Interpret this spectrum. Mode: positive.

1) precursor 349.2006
95.0858	30	C7H11+
107.0857	33	C8H11+
109.0650	27	C7H9O+
119.0856	22	C9H11+
121.1013	30	C9H13+
123.0806	92	C8H11O+
125.0962	37	C8H13O+
135.0806	82	C9H11O+
137.0600	23	C8H9O2+
137.0964	76	C9H13O+
147.0806	26	C10H11O+
149.0962	45	C10H13O+
151.0757	24	C9H11O2+
151.1117	44	C10H15O+
153.0912	29	C9H13O2+
161.0965	38	C11H13O+
163.0754	26	C10H11O2+
163.1118	21	C11H15O+
165.0913	41	C10H13O2+
177.0913	37	C11H13O2+
179.1074	36	C11H15O2+
181.0861	24	C10H13O3+
187.1122	26	C13H15O+
191.1069	26	C12H15O2+
207.1016	23	C12H15O3+
217.1228	22	C14H17O2+
229.1230	24	C15H17O2+
243.1382	35	C16H19O2+
285.1488	37	C18H21O3+
285.1848	43	C19H25O2+
303.1595	27	C18H23O4+
313.1435	25
313.1797	41	C20H25O3+
331.1519	51
331.1899	100	C20H27O4+
349.2018	47	C20H29O5+ (precursor)
ID: Composition C20H29O5+; not identified further. tR 13.9 min.

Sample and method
Acquired on: Q Exactive HF
Preparation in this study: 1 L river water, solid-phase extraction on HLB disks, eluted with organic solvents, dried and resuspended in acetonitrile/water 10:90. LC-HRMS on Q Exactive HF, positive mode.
Material: river surface water
Extract: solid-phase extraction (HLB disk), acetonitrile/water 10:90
Setting: river, Luxembourg monitoring
Method: LC-HRMS Q Exactive HF, positive mode
Title: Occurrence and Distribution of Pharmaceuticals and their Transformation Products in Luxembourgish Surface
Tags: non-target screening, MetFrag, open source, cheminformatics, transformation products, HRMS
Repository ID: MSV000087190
